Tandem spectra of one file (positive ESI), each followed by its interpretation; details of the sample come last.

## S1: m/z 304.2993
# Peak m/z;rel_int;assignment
56.0151;41;
59.0892;46;
69.0699;60;C5H9+
91.0060;41;
91.0540;84;C7H7+
111.1163;330;C8H15+
113.0587;53;
150.1082;51;
164.9298;100;
199.1685;73;
212.2360;66;C14H30N+
304.2986;999;C21H38N+ precursor
Annotation: Composition C21H38N+; not identified further. (p = 0.97).

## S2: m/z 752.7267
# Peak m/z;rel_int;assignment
63.0222;73;C5H3+
126.0870;101;
161.1317;119;C12H17+
346.0029;106;
369.3511;999;C27H45+
378.2065;97;
675.0281;107;
Annotation: cholesteryl ester; CE 24:1; C51H90O2; [M+NH4]+.

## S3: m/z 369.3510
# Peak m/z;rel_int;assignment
50.9928;65;
81.0696;136;C6H9+
111.1174;104;C8H15+
122.1110;84;
135.1172;181;C10H15+
147.1167;170;C11H15+
161.1326;126;C12H17+
175.1485;94;C13H19+
215.1785;108;C16H23+
339.1592;84;
342.2477;99;
369.3500;999;C27H45+ precursor
Annotation: Composition C27H45+; not identified further. Class: Steroids and steroid derivatives. (p = 0.99).

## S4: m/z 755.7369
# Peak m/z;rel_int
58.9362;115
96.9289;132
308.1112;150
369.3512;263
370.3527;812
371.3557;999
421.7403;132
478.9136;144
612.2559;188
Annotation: Unknown.

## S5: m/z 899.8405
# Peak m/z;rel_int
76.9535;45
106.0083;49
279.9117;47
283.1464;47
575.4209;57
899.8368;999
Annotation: No annotation.

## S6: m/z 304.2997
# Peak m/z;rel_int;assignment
69.0699;60;C5H9+
91.0540;61;C7H7+
111.1165;362;C8H15+
164.9298;60;
199.1691;98;
304.2986;999;C21H38N+ precursor
Annotation: Composition C21H38N+; not identified further. (p = 0.97).

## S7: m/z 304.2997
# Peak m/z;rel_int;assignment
69.0698;52;C5H9+
73.9242;38;
91.0541;65;C7H7+
111.1165;489;C8H15+
164.9298;81;
199.1686;122;
212.2374;60;C14H30N+
295.7527;48;
300.0742;47;
304.2985;999;C21H38N+ precursor
Annotation: Composition C21H38N+; not identified further. (p = 0.97).

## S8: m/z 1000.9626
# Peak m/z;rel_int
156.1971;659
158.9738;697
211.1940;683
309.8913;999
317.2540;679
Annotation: No confident match or formula.

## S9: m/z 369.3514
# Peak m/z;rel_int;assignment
71.0854;42;C5H11+
81.0697;89;C6H9+
95.0851;91;C7H11+
97.1008;50;C7H13+
109.1011;75;C8H13+
121.1007;54;C9H13+
135.1161;144;C10H15+
147.1164;144;C11H15+
149.1318;79;C11H17+
161.1323;141;C12H17+
175.1478;87;C13H19+
189.1635;74;C14H21+
203.1792;79;C15H23+
215.1778;41;C16H23+
243.2113;75;
257.2244;43;C19H29+
287.2734;62;C21H35+
369.3501;999;C27H45+ precursor
Annotation: Composition C27H45+; not identified further. Possibly formed in the source. (p = 1.00).

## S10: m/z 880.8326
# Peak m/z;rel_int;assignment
146.8307;204;
234.7473;185;
252.3197;197;
579.5338;999;C37H71O4+
607.5554;303;
Annotation: C55H110NO6+; most likely C55H106O6 as [M+NH4]+. No structure assigned. Class: Glycerolipids. (p = 0.90).

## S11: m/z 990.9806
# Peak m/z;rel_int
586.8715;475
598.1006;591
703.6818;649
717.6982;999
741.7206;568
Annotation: Unknown.

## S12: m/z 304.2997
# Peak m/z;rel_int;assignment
69.0700;40;C5H9+
91.0540;93;C7H7+
111.1165;328;C8H15+
128.8690;44;
164.9301;62;
199.1698;109;
212.2383;57;
227.9279;43;
228.1250;55;
246.7710;42;
304.2990;999;C21H38N+ precursor
Annotation: Composition C21H38N+; not identified further. (p = 0.97).

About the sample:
Source: Homo sapiens
Mass spectrometer: Thermo Q Exactive Orbitrap
Preparation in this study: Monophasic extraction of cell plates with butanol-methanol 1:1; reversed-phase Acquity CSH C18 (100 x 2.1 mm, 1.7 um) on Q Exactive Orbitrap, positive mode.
Extract: butanol-methanol 1:1
Genotype: THEM6 overexpression
Strain: CWR22res
Material: prostate cancer cells
Run details: condition: CWR22res_T6_OE
Dataset: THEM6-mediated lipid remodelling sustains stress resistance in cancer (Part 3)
